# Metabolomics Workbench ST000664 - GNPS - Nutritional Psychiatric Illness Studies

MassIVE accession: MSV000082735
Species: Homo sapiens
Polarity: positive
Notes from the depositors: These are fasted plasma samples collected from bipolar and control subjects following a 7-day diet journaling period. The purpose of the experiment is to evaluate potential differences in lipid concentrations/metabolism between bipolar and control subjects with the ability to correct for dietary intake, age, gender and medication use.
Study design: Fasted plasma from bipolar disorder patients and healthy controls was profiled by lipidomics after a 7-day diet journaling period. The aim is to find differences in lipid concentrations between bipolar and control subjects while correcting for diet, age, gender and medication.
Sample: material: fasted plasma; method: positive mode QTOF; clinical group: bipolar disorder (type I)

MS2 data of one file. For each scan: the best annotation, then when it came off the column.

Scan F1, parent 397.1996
397.201 100 C24H29O5+ precursor
263.129 3
149.023 4 C8H5O3+
133.065 3
119.086 84 C9H11+
Scan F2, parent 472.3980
472.403 96 C27H54NO5+ precursor
455.383 40
455.365 74
455.257 13
437.373 20
437.337 33
419.386 10
419.355 100 C27H47O3+ loss of 2 H2O + NH3
418.388 6 C24H52NO4+ loss of C3H2O
401.361 25 C24H49O4+ loss of C3H5NO
401.331 39
395.352 69 C25H47O3+ loss of C2H7NO2
391.358 44 C26H47O2+ loss of CH7NO3
391.346 18 C25H45NO2+•
383.334 14 C27H43O+ loss of H11NO4
377.337 32
373.347 5 C26H45O+ loss of CH9NO4
367.352 6
338.208 9
337.205 6
319.263 13
291.266 4
277.205 16
165.126 4
100.113 60
97.102 3
83.085 4
69.075 6
55.057 6
Scan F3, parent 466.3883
466.381 21
449.364 31 C28H49O4+ loss of NH3
431.351 57 C28H47O3+ loss of H2O + NH3
413.341 42 C28H45O2+ loss of 2 H2O + NH3
403.356 100 C27H47O2+ loss of CH5NO2
395.335 4
385.345 3
319.266 5 C21H35O2+
305.249 3
291.233 3
279.230 15
Scan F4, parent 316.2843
316.285 13 C18H38NO3+ precursor
299.258 56 C18H35O3+ loss of NH3
281.247 100 C18H33O2+ loss of H2O + NH3
263.234 19
257.240 3
256.963 16
253.255 4 C17H33O+ loss of CH5NO2
245.228 12 C18H29+ loss of H9NO3
235.247 5
193.160 4
179.182 3
175.150 5
161.135 3
155.143 12 C10H19O+
141.124 5
123.121 4
111.114 12
95.086 10 C7H11+
93.072 3
83.087 5 C6H11+
81.071 6 C6H9+
71.089 8
69.071 5 C5H9+
57.073 5
Scan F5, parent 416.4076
416.413 8 C25H54NO3+ precursor
399.324 4
399.254 10
381.373 100 C25H49O2+ loss of H2O + NH3
381.308 4
363.361 46 C25H47O+ loss of 2 H2O + NH3
345.351 18 C25H45+ loss of H9NO3
297.283 3
293.279 4
281.242 4
261.259 3
255.232 5
247.241 5
241.219 6
237.222 3
195.170 3
181.159 4
177.161 5
163.148 6 C12H19+
157.123 4 C9H17O2+
149.134 4 C11H17+
135.115 4
109.099 3
93.073 3
57.073 3
Scan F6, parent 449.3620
432.249 5
431.351 100 C28H47O3+ loss of H2O
431.303 7
414.287 10
413.341 61 C28H45O2+ loss of 2 H2O
405.376 7 C27H49O2+ loss of CO2
403.359 33 C27H47O2+ loss of CH2O2
395.318 13 C24H43O4+ loss of C4H6
393.086 15
389.340 31
387.315 9
386.316 5
385.351 8
385.327 7
371.327 13
343.268 6
337.022 10
319.260 6
319.231 9
305.255 6
301.250 5
297.222 5
288.093 30
287.091 19
286.096 21
285.092 11
279.238 6
277.217 8 C18H29O2+
261.243 5 C15H33O3+
255.169 5
244.064 5
219.121 7
195.039 7
177.074 7
133.068 6
59.062 14
Scan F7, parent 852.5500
852.559 13 C43H83NO13P+ precursor
835.531 13 C43H80O13P+ loss of NH3
575.503 100 C37H67O4+
Scan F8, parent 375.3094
357.301 100 C21H41O4+ loss of H2O
339.289 82 C21H39O3+ loss of 2 H2O
332.992 6
316.000 8
315.168 3
314.986 47
265.254 46 C18H33O+
256.963 14
247.238 20
149.129 6
139.122 5
125.132 4
121.105 8
109.102 10 C8H13+
107.087 4
98.975 5
97.101 5 C7H13+
95.080 8
59.061 8

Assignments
F1 (397.1996): The ion is C24H29O5+. Observed at 0.8 min.
Structure candidates for C24H30O6 [M+H-H2O]+, most likely first: Dimethyldibenzylidene sorbitol, Cc1ccc(C2OC3COC(c4ccc(C)c(C)c4)OC3C(C(O)CO)O2)cc1C, p=0.21; Cc1ccc(C)c(C2OC3COC(c4cc(C)ccc4C)OC3C(C(O)CO)O2)c1, p=0.07; something else, p=0.72
F2 (472.3980): The ion is C27H54NO5+. Observed at 1.4 min.
F3 (466.3883): The ion is C28H52NO4+. Observed at 2.1 min.
F4 (316.2843): Ion C18H38NO3+, likely [M+NH4]+ of C18H34O3; structure open. Likely class: Fatty Acyls. Estimated probability 0.96. Observed at 1.1 min.
Structure candidates for C18H34O3 [M+NH4]+, most likely first: 10-Oxooctadecanoic acid, CCCCCCCCC(=O)CCCCCCCCC(=O)O, p=0.19; FA 18:1+1O, CCCCCCCCC1OC1CCCCCCCC(=O)O, p=0.13; 9-Oxooctadecanoic acid, CCCCCCCCCC(=O)CCCCCCCC(=O)O, p=0.10; 8-oxo-octadecanoic acid, CCCCCCCCCCC(=O)CCCCCCC(=O)O, p=0.03; 12-Oxooctadecanoic acid, CCCCCCC(=O)CCCCCCCCCCC(=O)O, p=0.03; something else, p=0.52
F5 (416.4076): Ion C25H54NO3+, likely [M+NH4]+ of C25H50O3; structure open. Likely class: Fatty Acyls. Estimated probability 0.94. Observed at 3.4 min.
Structure candidates for C25H50O3 [M+NH4]+, most likely first: 17-hydroxypentacosanoic acid, CCCCCCCCC(O)CCCCCCCCCCCCCCCC(=O)O, p=0.07; 13-hydroxypentacosanoic acid, CCCCCCCCCCCCC(O)CCCCCCCCCCCC(=O)O (in silico), p=0.07; 16-hydroxypentacosanoic acid, CCCCCCCCCC(O)CCCCCCCCCCCCCCC(=O)O, p=0.06; 18-hydroxypentacosanoic acid, CCCCCCCC(O)CCCCCCCCCCCCCCCCC(=O)O, p=0.05; 15-Hydroxy-pentacosanoic acid, CCCCCCCCCCC(O)CCCCCCCCCCCCCC(=O)O, p=0.05; something else, p=0.70
F6 (449.3620): The ion is C28H49O4+. Estimated probability 0.95. Observed at 1.0 min.
F7 (852.5500): Ion C43H83NO13P+, likely [M+NH4]+ of C43H79O13P; structure open. Likely class: Glycerophospholipids. Observed at 5.3 min.
F8 (375.3094): The ion is C21H43O5+. This ion alone may not settle the call. Observed at 1.3 min.
